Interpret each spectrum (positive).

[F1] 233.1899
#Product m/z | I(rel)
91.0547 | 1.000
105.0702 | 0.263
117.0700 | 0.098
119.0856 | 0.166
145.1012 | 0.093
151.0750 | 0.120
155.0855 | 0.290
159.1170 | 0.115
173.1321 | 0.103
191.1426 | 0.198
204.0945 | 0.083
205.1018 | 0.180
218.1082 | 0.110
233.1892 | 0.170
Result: The ion is C16H25O+. Retention 545 s.
Peak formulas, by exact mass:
- 233.1892 C16H25O+ precursor
- 191.1426 C13H19O+ loss of C3H6
- 173.1321 C13H17+ loss of C3H8O
- 159.1170 C12H15+ loss of C4H10O
- 145.1012 C11H13+ loss of C5H12O
- 119.0856 C9H11+
- 117.0700 C9H9+
- 105.0702 C8H9+
- 91.0547 C7H7+

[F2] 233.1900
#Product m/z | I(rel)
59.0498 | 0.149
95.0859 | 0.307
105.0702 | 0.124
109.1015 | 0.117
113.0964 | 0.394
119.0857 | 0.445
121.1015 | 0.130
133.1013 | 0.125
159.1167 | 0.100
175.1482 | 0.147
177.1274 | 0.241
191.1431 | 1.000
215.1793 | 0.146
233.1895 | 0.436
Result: The ion is C16H25O+. Retention 556 s.
Peak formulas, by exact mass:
- 233.1895 C16H25O+ precursor
- 215.1793 C16H23+ loss of H2O
- 191.1431 C13H19O+ loss of C3H6
- 177.1274 C12H17O+ loss of C4H8
- 175.1482 C13H19+ loss of C3H6O
- 159.1167 C12H15+ loss of C4H10O
- 133.1013 C10H13+
- 121.1015 C9H13+
- 119.0857 C9H11+
- 113.0964 C7H13O+
- 109.1015 C8H13+
- 105.0702 C8H9+
- 95.0859 C7H11+
- 59.0498 C3H7O+

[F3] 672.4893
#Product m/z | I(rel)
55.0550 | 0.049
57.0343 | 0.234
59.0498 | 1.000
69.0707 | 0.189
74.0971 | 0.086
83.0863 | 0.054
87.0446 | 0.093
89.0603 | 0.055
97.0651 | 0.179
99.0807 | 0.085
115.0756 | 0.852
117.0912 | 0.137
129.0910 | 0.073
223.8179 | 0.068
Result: Likely formula C33H66O12 ([M+NH4]+, ion C33H70NO12+). Likely class: Organooxygen compounds. Retention 559 s.
Peak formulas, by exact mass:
- 129.0910 C7H13O2+
- 117.0912 C6H13O2+
- 115.0756 C6H11O2+
- 99.0807 C6H11O+
- 97.0651 C6H9O+
- 89.0603 C4H9O2+
- 87.0446 C4H7O2+
- 83.0863 C6H11+
- 69.0707 C5H9+
- 59.0498 C3H7O+
- 57.0343 C3H5O+
- 55.0550 C4H7+
Structure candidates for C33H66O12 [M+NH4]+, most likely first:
- CC(O)COC(C)COC(C)COC(C)COC(C)COC(C)COC(C)COC(C)COC(C)COC(C)COCC1CO1 (in silico): 0.08
- CC(CO)OCC(C)OCC(C)OCC(C)OCC(C)OCC(C)OCC(C)OCC(C)OCC(C)OCC(C)OCC1CO1 (in silico): 0.03
- something else: 0.89

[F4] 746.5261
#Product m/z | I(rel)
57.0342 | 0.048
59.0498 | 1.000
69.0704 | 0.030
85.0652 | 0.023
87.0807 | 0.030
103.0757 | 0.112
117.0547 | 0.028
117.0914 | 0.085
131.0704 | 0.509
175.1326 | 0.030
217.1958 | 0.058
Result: Likely formula C36H72O14 ([M+NH4]+, ion C36H76NO14+). Likely class: Organooxygen compounds. Retention 561 s.
Peak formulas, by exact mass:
- 217.1958 C16H25+
- 131.0704 C6H11O3+
- 117.0914 C6H13O2+
- 103.0757 C5H11O2+
- 59.0498 C3H7O+
- 57.0342 C3H5O+
Structure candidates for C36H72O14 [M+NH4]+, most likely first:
- CC(O)COC(C)COC(C)COC(C)COC(C)COC(C)COC(C)COC(C)COC(C)COC(C)COC(C)COCCC(=O)O: 0.16
- something else: 0.84

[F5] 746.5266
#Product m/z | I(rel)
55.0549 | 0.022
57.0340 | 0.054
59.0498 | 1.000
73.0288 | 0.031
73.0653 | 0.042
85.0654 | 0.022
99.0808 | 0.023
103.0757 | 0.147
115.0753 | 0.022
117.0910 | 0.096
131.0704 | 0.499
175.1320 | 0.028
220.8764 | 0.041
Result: Likely formula C36H72O14 ([M+NH4]+, ion C36H76NO14+). Likely class: Organooxygen compounds. Retention 567 s.
Peak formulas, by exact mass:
- 131.0704 C6H11O3+
- 117.0910 C6H13O2+
- 103.0757 C5H11O2+
- 73.0653 C4H9O+
- 59.0498 C3H7O+
- 57.0340 C3H5O+
Structure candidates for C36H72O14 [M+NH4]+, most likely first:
- CC(O)COC(C)COC(C)COC(C)COC(C)COC(C)COC(C)COC(C)COC(C)COC(C)COC(C)COCCC(=O)O: 0.16
- something else: 0.84

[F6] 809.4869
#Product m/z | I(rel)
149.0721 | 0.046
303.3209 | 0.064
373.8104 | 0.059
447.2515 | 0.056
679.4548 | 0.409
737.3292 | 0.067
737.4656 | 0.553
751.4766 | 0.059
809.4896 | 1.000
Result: Unassigned. Retention 569 s.

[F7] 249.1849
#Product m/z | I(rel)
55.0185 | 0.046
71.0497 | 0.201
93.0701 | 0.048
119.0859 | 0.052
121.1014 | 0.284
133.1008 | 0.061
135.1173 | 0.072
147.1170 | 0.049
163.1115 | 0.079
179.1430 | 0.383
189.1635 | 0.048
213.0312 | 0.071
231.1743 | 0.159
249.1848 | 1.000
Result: The ion is C16H25O2+. Retention 569 s.
Peak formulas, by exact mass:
- 249.1848 C16H25O2+ precursor
- 231.1743 C16H23O+ loss of H2O
- 189.1635 C14H21+ loss of C2H4O2
- 179.1430 C12H19O+ loss of C4H6O
- 163.1115 C11H15O+ loss of C5H10O
- 147.1170 C11H15+
- 135.1173 C10H15+
- 133.1008 C10H13+
- 121.1014 C9H13+
- 119.0859 C9H11+
- 93.0701 C7H9+
- 71.0497 C4H7O+
- 55.0185 C3H3O+

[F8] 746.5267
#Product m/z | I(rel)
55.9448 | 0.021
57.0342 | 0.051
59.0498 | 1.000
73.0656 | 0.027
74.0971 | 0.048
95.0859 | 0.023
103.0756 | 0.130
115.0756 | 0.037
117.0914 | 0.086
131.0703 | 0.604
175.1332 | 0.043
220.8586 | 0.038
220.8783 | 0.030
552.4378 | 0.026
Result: Likely formula C36H72O14 ([M+NH4]+, ion C36H76NO14+). Likely class: Organooxygen compounds. Retention 573 s.
Peak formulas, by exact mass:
- 175.1332 C9H19O3+
- 131.0703 C6H11O3+
- 117.0914 C6H13O2+
- 103.0756 C5H11O2+
- 59.0498 C3H7O+
- 57.0342 C3H5O+
Structure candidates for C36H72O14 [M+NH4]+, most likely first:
- CC(O)COC(C)COC(C)COC(C)COC(C)COC(C)COC(C)COC(C)COC(C)COC(C)COC(C)COCCC(=O)O: 0.16
- something else: 0.84

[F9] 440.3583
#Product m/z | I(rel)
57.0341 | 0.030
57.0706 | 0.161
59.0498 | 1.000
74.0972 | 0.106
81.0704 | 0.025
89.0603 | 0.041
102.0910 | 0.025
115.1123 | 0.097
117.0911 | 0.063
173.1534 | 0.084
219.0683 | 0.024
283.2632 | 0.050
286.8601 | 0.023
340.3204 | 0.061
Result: Likely formula C22H46O7 ([M+NH4]+, ion C22H50NO7+). Likely class: Organooxygen compounds. Retention 574 s.
Peak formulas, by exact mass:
- 173.1534 C10H21O2+
- 117.0911 C6H13O2+
- 115.1123 C7H15O+
- 89.0603 C4H9O2+
- 59.0498 C3H7O+
- 57.0706 C4H9+
Structure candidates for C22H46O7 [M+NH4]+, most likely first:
- CCCCOCC(C)OCC(C)OCC(C)OCC(C)OCC(C)OCC(C)O: 0.44
- CCCCOC(C)COC(C)COC(C)COC(C)COC(C)COC(C)CO: 0.14
- CC(C)COC(C)COC(C)COC(C)COC(C)COC(C)COC(C)CO: 0.05
- something else: 0.37

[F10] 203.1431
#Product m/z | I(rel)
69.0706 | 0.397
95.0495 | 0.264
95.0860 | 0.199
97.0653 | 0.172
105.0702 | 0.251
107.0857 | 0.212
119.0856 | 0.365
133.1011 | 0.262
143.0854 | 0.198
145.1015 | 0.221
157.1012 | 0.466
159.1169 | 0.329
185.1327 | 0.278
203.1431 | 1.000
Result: The ion is C14H19O+. Retention 581 s.
Peak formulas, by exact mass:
- 203.1431 C14H19O+ precursor
- 185.1327 C14H17+ loss of H2O
- 159.1169 C12H15+ loss of C2H4O
- 157.1012 C12H13+ loss of C2H6O
- 145.1015 C11H13+ loss of C3H6O
- 143.0854 C11H11+ loss of C3H8O
- 133.1011 C10H13+ loss of C4H6O
- 119.0856 C9H11+ loss of C5H8O
- 107.0857 C8H11+ loss of C6H8O
- 105.0702 C8H9+ loss of C6H10O
- 97.0653 C6H9O+
- 95.0860 C7H11+
- 95.0495 C6H7O+
- 69.0706 C5H9+

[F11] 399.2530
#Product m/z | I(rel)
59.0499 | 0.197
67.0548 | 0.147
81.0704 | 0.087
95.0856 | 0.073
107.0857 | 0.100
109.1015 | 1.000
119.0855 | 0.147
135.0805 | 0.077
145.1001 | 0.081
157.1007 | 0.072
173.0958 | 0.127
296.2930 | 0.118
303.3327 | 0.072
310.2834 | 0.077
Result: The ion is C25H35O4+. Likely class: Prenol lipids. Retention 583 s.
Peak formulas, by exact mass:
- 173.0958 C12H13O+
- 157.1007 C12H13+
- 135.0805 C9H11O+
- 119.0855 C9H11+
- 109.1015 C8H13+
- 107.0857 C8H11+
- 95.0856 C7H11+
- 81.0704 C6H9+
- 67.0548 C5H7+
- 59.0499 C3H7O+

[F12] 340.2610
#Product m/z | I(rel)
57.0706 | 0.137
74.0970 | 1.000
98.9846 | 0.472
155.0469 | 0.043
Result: No confident match or formula. Retention 588 s.

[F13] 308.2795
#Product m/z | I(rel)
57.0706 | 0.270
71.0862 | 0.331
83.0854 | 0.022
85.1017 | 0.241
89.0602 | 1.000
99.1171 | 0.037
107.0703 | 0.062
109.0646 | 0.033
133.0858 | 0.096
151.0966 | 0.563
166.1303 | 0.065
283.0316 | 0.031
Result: Likely formula C16H34O4 ([M+NH4]+, ion C16H38NO4+). Likely class: Organooxygen compounds. Retention 589 s.
Peak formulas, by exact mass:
- 151.0966 C6H15O4+
- 107.0703 C4H11O3+
- 85.1017 C6H13+
- 71.0862 C5H11+
- 57.0706 C4H9+
Structure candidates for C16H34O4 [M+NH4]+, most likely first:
- 2-[2-(2-decoxyethoxy)ethoxy]ethanol, CCCCCCCCCCOCCOCCOCCO: 0.49
- 2-[2-[2-(8-methylnonoxy)ethoxy]ethoxy]ethanol, CC(C)CCCCCCCOCCOCCOCCO: 0.14
- 2-[2-[2-(3-methylnonoxy)ethoxy]ethoxy]ethanol, CCCCCCC(C)CCOCCOCCOCCO: 0.06
- 2-[2-[2-(7-methylnonoxy)ethoxy]ethoxy]ethanol, CCC(C)CCCCCCOCCOCCOCCO: 0.04
- something else: 0.27

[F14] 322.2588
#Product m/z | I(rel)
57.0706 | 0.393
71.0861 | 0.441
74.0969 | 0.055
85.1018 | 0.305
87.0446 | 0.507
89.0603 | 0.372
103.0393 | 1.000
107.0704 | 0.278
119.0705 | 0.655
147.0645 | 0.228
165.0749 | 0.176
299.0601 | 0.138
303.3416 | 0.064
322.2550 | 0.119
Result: Likely formula C16H32O5 ([M+NH4]+, ion C16H36NO5+). Retention 596 s.
Peak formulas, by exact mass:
- 147.0645 C6H11O4+
- 119.0705 C5H11O3+
- 107.0704 C4H11O3+
- 103.0393 C4H7O3+
- 89.0603 C4H9O2+
- 87.0446 C4H7O2+
- 85.1018 C6H13+
- 71.0861 C5H11+
- 57.0706 C4H9+
Structure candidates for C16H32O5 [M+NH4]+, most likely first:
- 2-[2-(2-decoxyethoxy)ethoxy]acetic acid, CCCCCCCCCCOCCOCCOCC(=O)O (in silico): 0.13
- something else: 0.87

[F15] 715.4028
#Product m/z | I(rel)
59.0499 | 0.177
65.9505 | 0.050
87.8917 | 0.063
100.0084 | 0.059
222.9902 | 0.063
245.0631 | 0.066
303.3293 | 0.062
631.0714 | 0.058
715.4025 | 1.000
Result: No annotation. Retention 600 s.

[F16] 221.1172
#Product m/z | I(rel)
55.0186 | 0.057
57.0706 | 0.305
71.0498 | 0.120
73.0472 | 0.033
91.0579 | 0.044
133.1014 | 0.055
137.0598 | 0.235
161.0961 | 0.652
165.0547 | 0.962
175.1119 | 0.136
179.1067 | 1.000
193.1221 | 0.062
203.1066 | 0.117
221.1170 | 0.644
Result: The ion is C13H17O3+. Retention 602 s.
Peak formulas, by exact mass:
- 221.1170 C13H17O3+ precursor
- 203.1066 C13H15O2+ loss of H2O
- 193.1221 C12H17O2+ loss of CO
- 179.1067 C11H15O2+ loss of C2H2O
- 175.1119 C12H15O+ loss of CH2O2
- 165.0547 C9H9O3+ loss of C4H8
- 161.0961 C11H13O+ loss of C2H4O2
- 137.0598 C8H9O2+ loss of C5H8O
- 133.1014 C10H13+ loss of C3H4O3
- 71.0498 C4H7O+
- 57.0706 C4H9+
- 55.0186 C3H3O+

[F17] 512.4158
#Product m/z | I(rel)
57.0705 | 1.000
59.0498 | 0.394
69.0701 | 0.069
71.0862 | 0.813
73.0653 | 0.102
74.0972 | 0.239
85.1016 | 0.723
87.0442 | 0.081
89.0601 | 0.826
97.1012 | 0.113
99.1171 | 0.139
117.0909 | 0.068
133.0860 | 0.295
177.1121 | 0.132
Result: The ion is C26H58NO8+. Likely class: Organooxygen compounds. Retention 609 s.
Peak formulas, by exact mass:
- 177.1121 C8H17O4+
- 133.0860 C6H13O3+
- 117.0909 C6H13O2+
- 99.1171 C7H15+
- 97.1012 C7H13+
- 89.0601 C4H9O2+
- 87.0442 C4H7O2+
- 85.1016 C6H13+
- 73.0653 C4H9O+
- 71.0862 C5H11+
- 69.0701 C5H9+
- 59.0498 C3H7O+
- 57.0705 C4H9+

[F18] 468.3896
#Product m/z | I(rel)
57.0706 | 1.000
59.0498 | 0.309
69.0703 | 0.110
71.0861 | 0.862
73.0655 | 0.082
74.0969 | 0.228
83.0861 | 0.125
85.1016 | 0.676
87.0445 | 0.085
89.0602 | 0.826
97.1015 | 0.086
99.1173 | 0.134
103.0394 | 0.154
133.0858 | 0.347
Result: The ion is C24H54NO7+. Likely class: Organooxygen compounds. Retention 611 s.
Peak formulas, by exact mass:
- 103.0394 C4H7O3+
- 99.1173 C7H15+
- 97.1015 C7H13+
- 87.0445 C4H7O2+
- 85.1016 C6H13+
- 83.0861 C6H11+
- 73.0655 C4H9O+
- 71.0861 C5H11+
- 69.0703 C5H9+
- 59.0498 C3H7O+
- 57.0706 C4H9+

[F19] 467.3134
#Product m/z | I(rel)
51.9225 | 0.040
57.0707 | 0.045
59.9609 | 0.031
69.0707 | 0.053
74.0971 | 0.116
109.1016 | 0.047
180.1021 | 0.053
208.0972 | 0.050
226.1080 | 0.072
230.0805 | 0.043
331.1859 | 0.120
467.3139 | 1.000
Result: Not annotated. Retention 612 s.

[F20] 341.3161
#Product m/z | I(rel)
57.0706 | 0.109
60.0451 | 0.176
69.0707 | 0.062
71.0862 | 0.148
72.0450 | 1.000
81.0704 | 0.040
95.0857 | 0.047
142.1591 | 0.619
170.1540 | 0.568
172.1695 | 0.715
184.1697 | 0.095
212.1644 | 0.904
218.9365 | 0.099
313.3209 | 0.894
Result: Likely formula C20H40N2O2 ([M+H]+, ion C20H41N2O2+). Retention 615 s.
Peak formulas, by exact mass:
- 313.3209 C19H41N2O+ loss of CO
- 212.1644 C12H22NO2+
- 184.1697 C11H22NO+
- 172.1695 C10H22NO+
- 170.1540 C10H20NO+
- 142.1591 C9H20N+
- 95.0857 C7H11+
- 72.0450 C3H6NO+
- 71.0862 C5H11+
- 69.0707 C5H9+
- 60.0451 C2H6NO+
- 57.0706 C4H9+

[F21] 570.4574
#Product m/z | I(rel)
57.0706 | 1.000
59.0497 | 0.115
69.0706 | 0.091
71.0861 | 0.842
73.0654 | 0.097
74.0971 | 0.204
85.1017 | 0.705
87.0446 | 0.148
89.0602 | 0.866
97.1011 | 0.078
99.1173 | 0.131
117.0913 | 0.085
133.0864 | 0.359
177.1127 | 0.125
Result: The ion is C29H64NO9+. Likely class: Organooxygen compounds. Retention 620 s.
Peak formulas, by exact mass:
- 177.1127 C8H17O4+
- 133.0864 C6H13O3+
- 117.0913 C6H13O2+
- 99.1173 C7H15+
- 97.1011 C7H13+
- 89.0602 C4H9O2+
- 87.0446 C4H7O2+
- 85.1017 C6H13+
- 73.0654 C4H9O+
- 71.0861 C5H11+
- 69.0706 C5H9+
- 59.0497 C3H7O+
- 57.0706 C4H9+

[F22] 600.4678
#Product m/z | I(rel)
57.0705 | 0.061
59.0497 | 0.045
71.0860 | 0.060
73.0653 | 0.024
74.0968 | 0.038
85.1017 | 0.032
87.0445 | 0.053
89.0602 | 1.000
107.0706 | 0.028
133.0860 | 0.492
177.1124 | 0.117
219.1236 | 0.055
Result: [M+NH4]+ of C30H62O10. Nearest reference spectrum Polidocanol, O(CCCCCCCCCCCC)CCOCCOCCOCCOCCOCCOCCOCCOCCO; the fit is partial, so an isomer is as likely. Chain, branch and double-bond positions are not determined. Compound class: Organic oxygen compounds / Organooxygen compounds. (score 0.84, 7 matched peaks). Retention 621 s.
Peak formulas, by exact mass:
- 177.1124 C8H17O4+
- 133.0860 C6H13O3+
- 89.0602 C4H9O2+
- 85.1017 C6H13+
- 73.0653 C4H9O+
- 71.0860 C5H11+
- 57.0705 C4H9+

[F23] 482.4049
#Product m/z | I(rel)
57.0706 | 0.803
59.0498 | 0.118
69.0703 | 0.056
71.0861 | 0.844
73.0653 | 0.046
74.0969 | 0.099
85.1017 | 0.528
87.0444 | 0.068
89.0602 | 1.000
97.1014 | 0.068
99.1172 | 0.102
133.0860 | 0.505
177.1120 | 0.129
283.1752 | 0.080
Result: Likely formula C25H52O7 ([M+NH4]+, ion C25H56NO7+). Likely class: Organooxygen compounds. Retention 626 s.
Peak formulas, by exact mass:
- 283.1752 C12H27O7+
- 99.1172 C7H15+
- 97.1014 C7H13+
- 87.0444 C4H7O2+
- 85.1017 C6H13+
- 73.0653 C4H9O+
- 71.0861 C5H11+
- 69.0703 C5H9+
- 59.0498 C3H7O+
- 57.0706 C4H9+
Structure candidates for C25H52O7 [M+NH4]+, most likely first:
- CCCCCCCCCCOCC(C)OCC(C)OCC(C)OCCOCCOCCO (in silico): 0.21
- CCCCCCCCCCCCCOCCOCCOCCOCCOCCOCCO: 0.03
- something else: 0.76

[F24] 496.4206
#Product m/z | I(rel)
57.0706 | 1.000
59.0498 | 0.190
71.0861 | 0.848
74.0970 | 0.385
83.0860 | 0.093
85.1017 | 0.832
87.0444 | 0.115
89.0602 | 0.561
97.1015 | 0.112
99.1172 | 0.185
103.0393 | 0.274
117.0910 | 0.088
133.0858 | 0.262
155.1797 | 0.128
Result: The ion is C26H58NO7+. Likely class: Organooxygen compounds. Retention 637 s.
Peak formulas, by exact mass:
- 155.1797 C11H23+
- 117.0910 C6H13O2+
- 103.0393 C4H7O3+
- 99.1172 C7H15+
- 97.1015 C7H13+
- 87.0444 C4H7O2+
- 85.1017 C6H13+
- 83.0860 C6H11+
- 71.0861 C5H11+
- 59.0498 C3H7O+
- 57.0706 C4H9+

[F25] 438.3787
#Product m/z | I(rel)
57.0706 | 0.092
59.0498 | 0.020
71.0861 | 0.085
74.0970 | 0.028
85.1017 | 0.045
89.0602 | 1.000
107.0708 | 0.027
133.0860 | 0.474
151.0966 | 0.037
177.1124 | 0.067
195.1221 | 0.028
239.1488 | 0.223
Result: Likely formula C23H48O6 ([M+NH4]+, ion C23H52NO6+). Likely class: Organooxygen compounds. Retention 638 s.
Peak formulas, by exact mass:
- 239.1488 C10H23O6+
- 85.1017 C6H13+
- 71.0861 C5H11+
- 57.0706 C4H9+
Structure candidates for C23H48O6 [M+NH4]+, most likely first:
- 2-[2-[2-[2-(2-tridecoxyethoxy)ethoxy]ethoxy]ethoxy]ethanol, CCCCCCCCCCCCCOCCOCCOCCOCCOCCO: 0.28
- something else: 0.72

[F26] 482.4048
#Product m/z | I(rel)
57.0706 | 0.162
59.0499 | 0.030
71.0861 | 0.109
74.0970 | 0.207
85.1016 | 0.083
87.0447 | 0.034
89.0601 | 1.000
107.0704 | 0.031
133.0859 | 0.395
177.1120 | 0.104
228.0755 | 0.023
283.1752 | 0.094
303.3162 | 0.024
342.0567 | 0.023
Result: The ion is C25H56NO7+. Likely class: Organooxygen compounds. Retention 643 s.
Peak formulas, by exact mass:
- 283.1752 C12H27O7+
- 85.1016 C6H13+
- 71.0861 C5H11+
- 57.0706 C4H9+

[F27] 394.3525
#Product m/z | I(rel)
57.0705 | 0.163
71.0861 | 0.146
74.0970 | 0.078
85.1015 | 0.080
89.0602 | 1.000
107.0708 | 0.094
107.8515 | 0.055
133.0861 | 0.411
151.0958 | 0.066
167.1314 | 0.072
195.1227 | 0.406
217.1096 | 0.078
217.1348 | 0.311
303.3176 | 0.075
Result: Likely formula C21H44O5 ([M+NH4]+, ion C21H48NO5+). Likely class: Organooxygen compounds. Retention 644 s.
Peak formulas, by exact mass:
- 195.1227 C8H19O5+
- 151.0958 C6H15O4+
- 107.0708 C4H11O3+
- 85.1015 C6H13+
- 71.0861 C5H11+
- 57.0705 C4H9+
Structure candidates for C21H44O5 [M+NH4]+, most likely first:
- 2-[2-[2-(2-tridecoxyethoxy)ethoxy]ethoxy]ethanol, CCCCCCCCCCCCCOCCOCCOCCOCCO: 0.13
- 2-[2-[2-(2-tridecan-7-yloxyethoxy)ethoxy]ethoxy]ethanol, CCCCCCC(CCCCCC)OCCOCCOCCOCCO: 0.06
- CCCCCCCCCCCC(C)OCCOCCOCCOCCO (in silico): 0.04
- something else: 0.77

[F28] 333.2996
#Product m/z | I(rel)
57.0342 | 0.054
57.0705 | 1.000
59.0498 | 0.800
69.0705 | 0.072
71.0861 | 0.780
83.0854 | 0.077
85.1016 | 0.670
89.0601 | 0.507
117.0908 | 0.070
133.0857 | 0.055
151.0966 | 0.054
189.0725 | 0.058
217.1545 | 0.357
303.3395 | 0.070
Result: Likely formula C19H40O4 ([M+H]+, ion C19H41O4+). Retention 645 s.
Peak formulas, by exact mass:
- 151.0966 C6H15O4+
- 117.0908 C6H13O2+
- 85.1016 C6H13+
- 83.0854 C6H11+
- 71.0861 C5H11+
- 69.0705 C5H9+
- 59.0498 C3H7O+
- 57.0705 C4H9+
- 57.0342 C3H5O+

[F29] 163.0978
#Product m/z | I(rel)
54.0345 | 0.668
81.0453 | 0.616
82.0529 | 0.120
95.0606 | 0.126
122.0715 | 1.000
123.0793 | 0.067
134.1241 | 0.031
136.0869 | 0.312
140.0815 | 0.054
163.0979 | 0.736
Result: The ion is C8H11N4+. Retention 654 s.
Peak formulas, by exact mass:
- 163.0979 C8H11N4+ precursor
- 136.0869 C7H10N3+ loss of HCN
- 122.0715 C6H8N3+ loss of C2H3N
- 95.0606 C5H7N2+ loss of C3H4N2
- 81.0453 C4H5N2+ loss of C4H6N2
- 54.0345 C3H4N+

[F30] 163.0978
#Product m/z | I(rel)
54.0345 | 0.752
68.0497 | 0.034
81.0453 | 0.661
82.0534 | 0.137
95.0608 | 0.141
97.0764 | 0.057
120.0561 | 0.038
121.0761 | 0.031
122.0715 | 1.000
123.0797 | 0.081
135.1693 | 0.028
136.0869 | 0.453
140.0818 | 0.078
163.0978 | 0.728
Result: The ion is C8H11N4+. Retention 659 s.
Peak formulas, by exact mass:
- 163.0978 C8H11N4+ precursor
- 136.0869 C7H10N3+ loss of HCN
- 122.0715 C6H8N3+ loss of C2H3N
- 97.0764 C5H9N2+ loss of C3H2N2
- 95.0608 C5H7N2+ loss of C3H4N2
- 81.0453 C4H5N2+ loss of C4H6N2
- 54.0345 C3H4N+

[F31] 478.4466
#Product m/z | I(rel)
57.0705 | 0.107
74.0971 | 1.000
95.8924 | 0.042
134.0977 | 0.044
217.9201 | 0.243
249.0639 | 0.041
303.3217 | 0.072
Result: Not annotated. Retention 663 s.

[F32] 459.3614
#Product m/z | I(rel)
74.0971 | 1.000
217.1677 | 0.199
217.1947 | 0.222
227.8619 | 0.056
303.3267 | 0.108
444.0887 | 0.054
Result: Not annotated. Retention 665 s.

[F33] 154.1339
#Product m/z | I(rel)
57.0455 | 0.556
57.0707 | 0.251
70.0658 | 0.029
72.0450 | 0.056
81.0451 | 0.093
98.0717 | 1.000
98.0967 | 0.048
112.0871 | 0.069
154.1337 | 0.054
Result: Likely formula C8H15N3 ([M+H]+, ion C8H16N3+). Retention 669 s.
Peak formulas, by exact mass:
- 154.1337 C8H16N3+ precursor
- 112.0871 C5H10N3+ loss of C3H6
- 98.0967 C6H12N+ loss of C2H4N2
- 98.0717 C4H8N3+ loss of C4H8
- 81.0451 C4H5N2+ loss of C4H11N
- 57.0707 C4H9+ loss of C4H7N3
- 57.0455 C2H5N2+ loss of C6H11N

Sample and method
Source given for the study: environmental samples
Acquired on: Q Exactive HF
Preparation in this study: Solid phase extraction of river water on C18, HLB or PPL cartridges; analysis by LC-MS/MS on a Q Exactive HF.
This injection: material: river water dissolved organic matter; extract: PPL solid phase extraction
Project: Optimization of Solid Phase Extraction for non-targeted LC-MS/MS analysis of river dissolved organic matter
Tags: DOM, River, Non-targeted metabolomics, SPE, LC-MS/MS
